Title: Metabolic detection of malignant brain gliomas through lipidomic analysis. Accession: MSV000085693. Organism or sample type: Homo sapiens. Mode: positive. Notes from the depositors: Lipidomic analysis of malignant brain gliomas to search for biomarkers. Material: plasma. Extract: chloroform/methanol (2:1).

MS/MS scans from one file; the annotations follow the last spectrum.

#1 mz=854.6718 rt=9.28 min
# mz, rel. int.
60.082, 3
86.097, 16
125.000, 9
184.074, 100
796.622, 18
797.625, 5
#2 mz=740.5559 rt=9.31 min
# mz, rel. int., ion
67.055, 15, C5H7+
69.071, 17, C5H9+
81.071, 17, C6H9+
83.086, 15, C6H11+
86.097, 47, C5H12N+
88.113, 35, C5H14N+
93.071, 16, C7H9+
146.982, 89, C2H5NaO4P+
681.483, 35, C37H71NaO7P+
740.557, 100, C40H80NNaO7P+ (precursor)
#3 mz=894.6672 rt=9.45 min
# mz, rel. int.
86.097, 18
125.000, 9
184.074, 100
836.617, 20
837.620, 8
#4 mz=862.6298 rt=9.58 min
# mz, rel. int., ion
86.097, 22, C5H12N+
125.000, 13, C2H6O4P+
146.982, 7, 
184.074, 100, C5H15NO4P+
862.638, 11, C50H89NO8P+ (precursor)
#5 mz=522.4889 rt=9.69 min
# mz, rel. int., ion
59.061, 5, 
74.097, 13, C4H12N+
88.113, 11, C5H14N+
100.076, 100, C5H10NO+
184.074, 4, 
277.252, 5, 
294.279, 88, C19H36NO+
295.284, 14, 
310.275, 23, C19H36NO2+
504.480, 13, C33H62NO2+
#6 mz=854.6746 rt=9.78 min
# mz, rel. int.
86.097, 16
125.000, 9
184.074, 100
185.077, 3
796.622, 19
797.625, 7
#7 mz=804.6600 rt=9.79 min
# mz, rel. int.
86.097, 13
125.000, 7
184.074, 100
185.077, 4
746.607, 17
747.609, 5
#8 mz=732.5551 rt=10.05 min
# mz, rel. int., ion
57.071, 17, C4H9+
69.071, 8, C5H9+
71.086, 15, C5H11+
81.071, 17, C6H9+
83.086, 14, C6H11+
85.102, 7, C6H13+
95.086, 18, C7H11+
184.073, 27, C5H15NO4P+
591.535, 100, C38H71O4+
592.539, 21, 
#9 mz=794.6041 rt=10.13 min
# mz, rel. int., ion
57.034, 13, C3H5O+
57.071, 38, C4H9+
71.086, 43, C5H11+
85.102, 28, C6H13+
86.097, 56, C5H12N+
146.982, 62, C2H5NaO4P+
184.074, 24, 
735.529, 36, C41H77NaO7P+
736.532, 8, 
794.604, 100, C44H86NNaO7P+ (precursor)
#10 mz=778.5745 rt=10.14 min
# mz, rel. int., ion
67.055, 28, C5H7+
79.055, 22, C6H7+
81.071, 26, C6H9+
93.071, 27, C7H9+
95.086, 22, C7H11+
116.144, 47, C7H18N+
184.074, 87, C5H15NO4P+
361.272, 28, 
387.290, 100, C25H39O3+
392.293, 40, C20H43NO4P+
#11 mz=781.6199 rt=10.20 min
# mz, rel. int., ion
71.074, 7, 
86.097, 62, C5H12N+
146.982, 57, C2H5NaO4P+
184.073, 23, 
336.329, 4, C22H42NO+
598.554, 76, 
599.557, 20, 
722.547, 40, C40H78NNaO6P+
723.552, 11, 
781.620, 100, C43H87N2NaO6P+ (precursor)
#12 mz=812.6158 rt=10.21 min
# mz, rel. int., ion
60.082, 4, 
86.097, 20, C5H12N+
125.000, 10, C2H6O4P+
184.074, 100, C5H15NO4P+
185.077, 7, 
812.615, 6, C46H87NO8P+ (precursor)

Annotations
1 (854.6718): Unassigned.
2 (740.5559): Ion C40H80NNaO7P+, likely [M+Na]+ of C40H80NO7P; structure open. Class: Glycerophospholipids.
3 (894.6672): No confident match or formula.
4 (862.6298): Ion C50H89NO8P+, likely [M+H]+ of C50H88NO8P; structure open. Class: Glycerophospholipids.
5 (522.4889): Formula C33H63NO3 ([M+H]+), rings plus double bonds: 3. No structure assigned.
6 (854.6746): No confident match or formula.
7 (804.6600): No confident match or formula.
8 (732.5551): Composition C40H79NO8P+; not identified further. Class: Glycerophospholipids.
9 (794.6041): Lipid PC O-36:2 (C44H86NO7P, [M+Na]+); chains and positions are not fixed. This ion alone may not settle the call.
10 (778.5745): Composition C45H81NO7P+; not identified further.
11 (781.6199): Composition C43H87N2NaO6P+; not identified further.
12 (812.6158): Lipid PC 38:3 (C46H86NO8P, [M+H]+); chains and positions are not fixed.
